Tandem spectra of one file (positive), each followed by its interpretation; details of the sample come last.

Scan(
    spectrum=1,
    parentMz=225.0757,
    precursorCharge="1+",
    data={69.0700: (5, "C5H9+"), 71.0493: (5, "C4H7O+"), 81.0699: (4, "C6H9+"), 91.0542: (4, "C7H7+"), 95.0492: (14, "C6H7O+"), 95.0856: (7, "C7H11+"), 97.0649: (16, "C6H9O+"), 99.0440: (11, "C5H7O2+"), 107.0856: (14, "C8H11+"), 109.0649: (10, "C7H9O+"), 111.1169: 7, 119.0492: (20, "C8H7O+"), 119.0854: (4, "C9H11+"), 121.1012: 18, 123.0804: (11, "C8H11O+"), 123.1168: 13, 125.0961: (6, "C8H13O+ (C3O4 lost)"), 137.0962: (13, "C9H13O+ (C2O4 lost)"), 137.1324: 8, 139.1119: 5, 147.0440: (26, "C9H7O2+ (C2H6O3 lost)"), 147.1168: 9, 149.0961: 31, 161.1323: 6, 165.1275: 21, 167.1067: 11, 175.0390: (60, "C10H7O3+ (CH6O2 lost)"), 179.1428: 5, 183.1381: 41, 189.1276: 15, 192.0418: (12, "C10H8O4+•"), 207.0646: (100, "C11H11O4+ (H2O lost)"), 207.1379: 25, 208.0606: 5}
)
Composition C11H13O5+; not identified further. Possibly formed in the source. Retention 2.5 min. Collision energy 30.

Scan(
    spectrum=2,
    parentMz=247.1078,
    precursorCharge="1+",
    data={130.0652: (29, "C9H8N+ indolylmethyl (quinolinium)"), 132.0810: (7, "C9H10N+ (*Cc1c[nH]c2ccccc12)"), 146.0601: (16, "C9H8NO+"), 159.0917: (82, "C10H11N2+ tryptophan immonium"), 170.0601: (7, "C11H8NO+ (C2H7NO2 lost)"), 187.0867: (14, "C11H11N2O+ (C2H4O2 lost)"), 188.0706: (100, "C11H10NO2+ (*C(Cc1c[nH]c2ccccc12)C(=O)O)"), 201.1023: (79, "C12H13N2O+ (CH2O2 lost)"), 205.0972: (25, "C11H13N2O2+ (C2H2O lost)"), 229.0972: (9, "C13H13N2O2+ (H2O lost)"), 247.1082: (7, "C13H15N2O3+ (precursor)")}
)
[M+H]+, C13H14N2O3, CC(O)=NC(Cc1c[nH]c2ccccc12)C(=O)O, N-Acetyltryptophan [level 2]. (Organic acids and derivatives / Carboxylic acids and derivatives). Retention 2.5 min. Collision energy 30.

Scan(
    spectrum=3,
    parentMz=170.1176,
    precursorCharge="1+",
    data={55.0183: (4, "C3H3O+"), 55.0546: (25, "C4H7+"), 57.0703: (9, "C4H9+"), 67.0544: (22, "C5H7+"), 69.0336: (9, "C4H5O+"), 69.0701: (4, "C5H9+"), 79.0543: (27, "C6H7+ (C3H9NO2 lost)"), 81.0699: (11, "C6H9+ (C3H7NO2 lost)"), 83.0856: (60, "C6H11+ (C3H5NO2 lost)"), 86.0602: (11, "C4H8NO+ (C5H8O lost)"), 93.0700: (18, "C7H9+ (C2H7NO2 lost)"), 97.1013: (93, "C7H13+ (C2H3NO2 lost)"), 100.0756: (5, "C5H10NO+ (C4H6O lost)"), 100.1120: (10, "C6H14N+ (C3H2O2 lost)"), 107.0856: (82, "C8H11+ (CH5NO2 lost)"), 109.1014: (12, "C8H13+ (CH3NO2 lost)"), 110.0237: 11, 111.0806: (4, "C7H11O+ (C2H5NO lost)"), 124.1122: (43, "C8H14N+ (CH2O2 lost)"), 125.0962: (99, "C8H13O+ (CH3NO lost)"), 135.0805: (44, "C9H11O+ (H2O + NH3 lost)"), 142.1227: (48, "C8H16NO+ (CO lost)"), 152.0706: 7, 152.1067: (11, "C9H14NO+ (H2O lost)"), 153.0911: (23, "C9H13O2+ (NH3 lost)"), 170.1179: (100, "C9H16NO2+ (precursor)")}
)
Composition C9H16NO2+; not identified further. Retention 2.5 min. Collision energy 30.
Candidates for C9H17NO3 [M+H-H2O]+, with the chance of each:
- 9-amino-9-oxononanoic acid, NC(=O)CCCCCCCC(=O)O (0.10)
- not listed (0.90)

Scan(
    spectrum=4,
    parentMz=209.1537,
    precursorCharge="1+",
    data={69.0336: (10, "C4H5O+"), 69.0700: (13, "C5H9+"), 81.0699: (17, "C6H9+"), 83.0492: (21, "C5H7O+"), 83.0858: (9, "C6H11+"), 93.0699: (11, "C7H9+"), 95.0492: (11, "C6H7O+"), 95.0855: (24, "C7H11+"), 97.0653: (8, "C6H9O+"), 99.0805: (15, "C6H11O+"), 107.0856: (47, "C8H11+"), 109.0649: (45, "C7H9O+"), 109.1014: (23, "C8H13+"), 121.0649: (21, "C8H9O+ (C5H12O lost)"), 121.1012: (40, "C9H13+ (C4H8O2 lost)"), 123.0803: (12, "C8H11O+ (C5H10O lost)"), 125.0599: (11, "C7H9O2+ (C6H12 lost)"), 125.0962: (20, "C8H13O+ (C5H8O lost)"), 133.1013: (98, "C10H13+ (C3H8O2 lost)"), 135.0805: (41, "C9H11O+ (C4H10O lost)"), 135.1174: (9, "C10H15+ (C3H6O2 lost)"), 137.0961: (74, "C9H13O+ (C4H8O lost)"), 139.1123: (8, "C9H15O+ (C4H6O lost)"), 147.1169: (13, "C11H15+ (C2H6O2 lost)"), 149.0602: 24, 149.0963: (23, "C10H13O+ (C3H8O lost)"), 149.1329: (42, "C11H17+ (C2H4O2 lost)"), 151.1121: (86, "C10H15O+ (C3H6O lost)"), 153.0915: (13, "C9H13O2+ (C4H8 lost)"), 163.1491: (15, "C12H19+ (CH2O2 lost)"), 165.1277: (60, "C11H17O+ (C2H4O lost)"), 167.1452: 11, 173.1331: (24, "C13H17+ (2 H2O lost)"), 177.0442: 9, 191.1436: (69, "C13H19O+ (H2O lost)"), 209.1545: (100, "C13H21O2+ (precursor)")}
)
Composition C13H21O2+; not identified further. Retention 2.5 min. Collision energy 30.

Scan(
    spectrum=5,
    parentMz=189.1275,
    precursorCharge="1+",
    data={55.0182: (5, "C3H3O+"), 57.0338: (9, "C3H5O+"), 69.0336: (9, "C4H5O+"), 71.0128: 4, 73.0285: 4, 79.0543: (4, "C6H7+"), 87.0441: 6, 91.0543: (3, "C7H7+ (C6H10O lost)"), 95.0493: (2, "C6H7O+ (C7H10 lost)"), 101.0234: 14, 105.0700: (11, "C8H9+ (C5H8O lost)"), 107.0856: (6, "C8H11+ (C5H6O lost)"), 115.0391: 17, 119.0856: (15, "C9H11+ (C4H6O lost)"), 124.1122: 15, 125.0597: 4, 129.0182: 8, 129.0700: (3, "C10H9+ (C3H8O lost)"), 131.0856: (31, "C10H11+ (C3H6O lost)"), 133.0648: (4, "C9H9O+ (C4H8 lost)"), 133.1013: (5, "C10H13+ (C3H4O lost)"), 143.0854: (8, "C11H11+ (C2H6O lost)"), 145.1012: (11, "C11H13+ (C2H4O lost)"), 147.0806: (11, "C10H11O+ (C3H6 lost)"), 147.1168: (55, "C11H15+ (C2H2O lost)"), 156.0933: (12, "C12H12+•"), 157.0132: 15, 161.0964: (4, "C11H13O+ (C2H4 lost)"), 161.1324: (12, "C12H17+ (CO lost)"), 165.0215: 14, 171.1170: (30, "C13H15+ (H2O lost)"), 172.1154: 13, 174.1041: (7, "C12H14O+•"), 189.1274: (100, "C13H17O+ (precursor)")}
)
Composition C13H17O+; not identified further. Retention 2.5 min. Collision energy 30.

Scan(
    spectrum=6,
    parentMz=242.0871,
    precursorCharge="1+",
    data={57.0338: (5, "C3H5O+"), 89.0233: (4, "C3H5O3+"), 101.0235: (6, "C4H5O3+"), 112.1124: 7, 115.0391: (19, "C5H7O3+"), 129.0183: (24, "C5H5O4+"), 133.0498: (7, "C5H9O4+"), 143.0339: (17, "C6H7O4+ (CH9NO4 lost)"), 157.0133: (20, "C6H5O5+ (CH11NO3 lost)"), 161.0444: (36, "C6H9O5+ (CH7NO3 lost)"), 171.0287: (7, "C7H7O5+ (H9NO3 lost)"), 179.0734: 5, 189.0394: (100, "C7H9O6+ (2 H2O + NH3 lost)"), 207.0501: (7, "C7H11O7+ (H2O + NH3 lost)")}
)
Ion C7H16NO8+, likely [M+NH4]+ of C7H12O8; structure open. Retention 2.5 min. Collision energy 30.
Candidates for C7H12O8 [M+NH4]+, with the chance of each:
- 2,3,5-trihydroxy-4-methoxyhexanedioic acid, COC(C(O)C(=O)O)C(O)C(O)C(=O)O (0.07)
- 3,4,5,6-tetrahydroxy-4-methoxyoxane-2-carboxylic acid, COC1(O)C(O)C(O)OC(C(=O)O)C1O (0.04)
- 3,4,5,6-tetrahydroxy-3-methoxyoxane-2-carboxylic acid, COC1(O)C(C(=O)O)OC(O)C(O)C1O (0.04)
- 2,3,4-trihydroxy-5-methoxyhexanedioic acid, COC(C(=O)O)C(O)C(O)C(O)C(=O)O (in silico) (0.03)
- not listed (0.82)

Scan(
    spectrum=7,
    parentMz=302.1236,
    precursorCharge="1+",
    data={61.0287: (6, "C2H5O2+"), 69.0336: (8, "C4H5O+"), 70.0652: 17, 85.0285: (100, "C4H5O2+"), 91.0391: (11, "C3H7O3+"), 97.0285: (22, "C5H5O2+"), 99.0440: (5, "C5H7O2+"), 109.0286: (8, "C6H5O2+"), 112.0758: 61, 123.0441: (30, "C7H7O2+"), 127.0390: (38, "C6H7O3+"), 140.0708: 29, 145.0496: (86, "C6H9O4+"), 158.0813: (17, "C7H12NO3+"), 163.0602: (23, "C6H11O5+"), 180.0869: (8, "C6H14NO5+"), 182.0819: (8, "C9H12NO3+"), 284.1125: (5, "C13H18NO6+ (H2O lost)")}
)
Composition C13H20NO7+; not identified further. Class: Organooxygen compounds. Retention 2.6 min. Collision energy 30.

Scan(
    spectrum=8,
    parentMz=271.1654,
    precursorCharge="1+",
    data={70.0653: (15, "C4H8N+"), 86.0965: (9, "C5H12N+"), 116.0707: (100, "C5H10NO2+"), 128.1070: (21, "C7H14NO+"), 156.1021: (4, "C8H14NO2+")}
)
Ion C13H23N2O4+, likely [M+H]+ of C13H22N2O4; structure open. Class: Carboxylic acids and derivatives. Retention 2.6 min. Collision energy 30.
Candidates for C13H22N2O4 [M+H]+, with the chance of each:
- CC(=O)NC(CC(C)C)C(=O)N1CCCC1C(=O)O (0.10)
- CCC(C)C(NC(C)=O)C(=O)N1CCCC1C(=O)O (in silico) (0.07)
- not listed (0.83)

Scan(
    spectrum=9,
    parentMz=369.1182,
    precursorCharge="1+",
    data={69.0336: (6, "C4H5O+"), 97.0285: (4, "C5H5O2+"), 127.0390: (5, "C6H7O3+"), 147.0440: (6, "C9H7O2+"), 175.0390: (29, "C10H7O3+"), 207.0653: (100, "C11H11O4+")}
)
Composition C17H21O9+; not identified further. Class: Cinnamic acids and derivatives. Retention 2.6 min. Collision energy 30.

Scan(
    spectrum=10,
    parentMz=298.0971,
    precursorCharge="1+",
    data={61.0109: (6, "C2H5S+"), 124.0394: 7, 136.0618: (100, "C5H6N5+ protonated adenine"), 298.0975: (10, "C11H16N5O3S+ (precursor)")}
)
Level 2: 5'-methylthioadenosine | C11H15N5O3S | [M+H]+ | CSCC1OC(n2cnc3c(N)ncnc32)C(O)C1O. (Nucleosides, nucleotides, and analogues / 5-deoxyribonucleosides). Retention 2.6 min. Collision energy 30.

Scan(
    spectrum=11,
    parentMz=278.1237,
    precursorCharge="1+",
    data={81.0336: (100, "C5H5O+")}
)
Ion C11H20NO7+, likely [M+NH4]+ of C11H16O7; structure open. Class: Organooxygen compounds. Retention 2.6 min. Collision energy 30.
Candidates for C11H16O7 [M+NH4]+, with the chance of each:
- 2-(furan-2-ylmethoxy)-6-(hydroxymethyl)oxane-3,4,5-triol, OCC1OC(OCc2ccco2)C(O)C(O)C1O (in silico) (0.19)
- beta-Furfuryl-beta-glucoside, OCC1OC(OCc2ccoc2)C(O)C(O)C1O (0.06)
- not listed (0.75)

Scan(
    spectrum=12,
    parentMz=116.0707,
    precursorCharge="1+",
    data={70.0653: (100, "C4H8N+ (CH2O2 lost)"), 98.0602: (6, "C5H8NO+ (H2O lost)"), 116.0707: (38, "C5H10NO2+ (precursor)")}
)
Composition C5H10NO2+; not identified further. Class: Carboxylic acids and derivatives. Possibly formed in the source. Retention 2.6 min. Collision energy 30.

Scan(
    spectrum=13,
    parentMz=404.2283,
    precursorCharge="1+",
    data={81.0701: (12, "C6H9+"), 85.0285: (19, "C4H5O2+"), 85.0649: (4, "C5H9O+"), 95.0491: (7, "C6H7O+"), 97.0286: (5, "C5H5O2+"), 97.0649: (7, "C6H9O+"), 105.0699: (7, "C8H9+"), 107.0856: (29, "C8H11+"), 109.0648: (7, "C7H9O+"), 111.1167: (7, "C8H15+"), 119.0856: (5, "C9H11+"), 121.1012: (16, "C9H13+"), 123.0805: (18, "C8H11O+"), 123.1169: (5, "C9H15+"), 125.0961: (7, "C8H13O+"), 127.0389: (6, "C6H7O3+"), 131.0855: (6, "C10H11+"), 137.1328: (6, "C10H17+"), 145.0494: (5, "C6H9O4+"), 147.1168: (20, "C11H15+"), 149.0961: (29, "C10H13O+"), 151.0754: (12, "C9H11O2+"), 161.1326: (8, "C12H17+"), 163.1119: (4, "C11H15O+"), 165.1275: (45, "C11H17O+"), 167.1066: (14, "C10H15O2+"), 171.1171: (5, "C13H15+"), 175.0392: (23, "C10H7O3+"), 179.1429: (4, "C12H19O+"), 183.1382: (21, "C11H19O2+"), 189.1276: (21, "C13H17O+"), 207.0654: (100, "C11H11O4+"), 207.1380: (85, "C13H19O2+"), 225.0759: 34, 225.1485: (17, "C13H21O3+")}
)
Ion C19H34NO8+, likely [M+NH4]+ of C19H30O8; structure open. Retention 2.6 min. Collision energy 30.

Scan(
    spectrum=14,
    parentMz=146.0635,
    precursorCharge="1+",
    data={55.0547: (78, "C4H7+ (C2H5NOS lost)"), 59.0483: (5, "C3H7O+ (C3H5NS lost)"), 61.0110: (63, "C2H5S+ (C4H7NO lost)"), 65.0057: (13, "CH5OS+ (C5H7N lost)"), 70.0653: (7, "C4H8N+ (C2H4OS lost)"), 75.0262: (12, "C3H7S+ (C3H5NO lost)"), 81.0335: (20, "C5H5O+ (CH7NS lost)"), 82.0652: (58, "C5H8N+ (CH4OS lost)"), 86.0603: (9, "C4H8NO+ (C2H4S lost)"), 86.0965: (23, "C5H12N+ (COS lost)"), 87.0266: (38, "C4H7S+ (C2H5NO lost)"), 98.0600: (36, "C5H8NO+ (CH4S lost)"), 100.0756: (5, "C5H10NO+ (CH2S lost)"), 101.0421: (63, "C5H9S+ (CH3NO lost)"), 121.9658: 27, 122.9696: 28, 128.0705: 11, 128.1432: 27, 129.0363: (8, "C6H9OS+ (NH3 lost)"), 129.0545: 12, 146.0626: (100, "C6H12NOS+ (precursor)")}
)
Composition C6H12NOS+; not identified further. Retention 2.6 min. Collision energy 30.

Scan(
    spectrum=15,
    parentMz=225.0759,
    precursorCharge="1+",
    data={119.0493: (9, "C8H7O+"), 147.0442: (14, "C9H7O2+ coumaroyl acylium"), 175.0391: (58, "C10H7O3+ (CH6O2 lost)"), 192.0418: 8, 207.0654: (100, "C11H11O4+ (H2O lost)")}
)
Putatively Sinapic acid (C11H12O5, [M+H]+): COc1cc(C=CC(=O)O)cc(OC)c1O. (Phenylpropanoids and polyketides / Cinnamic acids and derivatives) Possibly an in-source product of scan 13. Retention 2.6 min. Collision energy 30.

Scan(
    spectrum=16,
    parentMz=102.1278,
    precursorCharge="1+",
    data={58.0654: (6, "C3H8N+ (C3H8 lost)"), 60.0811: (15, "C3H10N+ (C3H6 lost)"), 72.0810: (2, "C4H10N+ (C2H6 lost)"), 74.0965: (15, "C4H12N+ (C2H4 lost)"), 102.1278: (100, "C6H16N+ (precursor)")}
)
Composition C6H16N+; not identified further. Class: Organonitrogen compounds. Retention 2.6 min. Collision energy 30.

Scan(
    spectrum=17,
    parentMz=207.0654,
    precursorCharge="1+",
    data={91.0543: (14, "C7H7+"), 107.0856: (6, "C8H11+ (C3O4 lost)"), 119.0493: (44, "C8H7O+ (C3H4O3 lost)"), 147.0442: (50, "C9H7O2+ (C2H4O2 lost)"), 157.0396: 6, 165.1275: 5, 175.0391: (100, "C10H7O3+ (CH4O lost)"), 179.0704: (5, "C10H11O3+ (CO lost)"), 192.0418: (18, "C10H8O4+•"), 207.0654: (68, "C11H11O4+ (precursor)")}
)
Composition C11H11O4+; not identified further. Class: Cinnamic acids and derivatives. Possibly formed in the source. Retention 2.6 min. Collision energy 30.

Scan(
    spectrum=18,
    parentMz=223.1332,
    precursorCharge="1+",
    data={69.0336: (9, "C4H5O+"), 81.0699: (4, "C6H9+"), 83.0493: (7, "C5H7O+"), 87.0442: 35, 91.0544: (4, "C7H7+"), 93.0699: (7, "C7H9+"), 95.0491: (4, "C6H7O+"), 95.0855: (4, "C7H11+"), 105.0701: (4, "C8H9+"), 107.0855: (6, "C8H11+"), 109.0649: (33, "C7H9O+"), 119.0857: (8, "C9H11+"), 121.0649: (42, "C8H9O+"), 121.1012: (9, "C9H13+"), 123.0805: (6, "C8H11O+"), 131.0855: (5, "C10H11+ (C3H8O3 lost)"), 133.1014: (4, "C10H13+ (C3H6O3 lost)"), 135.0804: (6, "C9H11O+ (C4H8O2 lost)"), 135.1171: (12, "C10H15+ (C3H4O3 lost)"), 137.0962: (100, "C9H13O+ (C4H6O2 lost)"), 145.1012: (6, "C11H13+ (C2H6O3 lost)"), 147.0807: (7, "C10H11O+ (C3H8O2 lost)"), 149.0600: (11, "C9H9O2+ (C4H10O lost)"), 149.0963: (31, "C10H13O+ (C3H6O2 lost)"), 159.1168: 20, 163.0755: (7, "C10H11O2+ (C3H8O lost)"), 163.1119: (28, "C11H15O+ (C2H4O2 lost)"), 175.1120: 9, 177.1276: (24, "C12H17O+ (CH2O2 lost)"), 187.1119: (17, "C13H15O+ (2 H2O lost)"), 205.1223: (25, "C13H17O2+ (H2O lost)"), 223.1330: (57, "C13H19O3+ (precursor)")}
)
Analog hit: 2-(6-hydroxy-6-methyloctyl)-2H-furan-5-one | CCC(C)(O)CCCCCC1C=CC(=O)O1 | [M+H-H2O]+ | delta +13.9793 | +O -H2. (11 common, 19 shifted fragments) Ion formula C13H19O3+. The scaffold is a hypothesis. Retention 2.6 min. Collision energy 30.

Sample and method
Organism: Arabidopsis thaliana
Instrument: Thermo Q Exactive HF hybrid Orbitrap
Sample: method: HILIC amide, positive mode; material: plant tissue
Dataset: Arabidopsis Nit1 knockout metabolomics
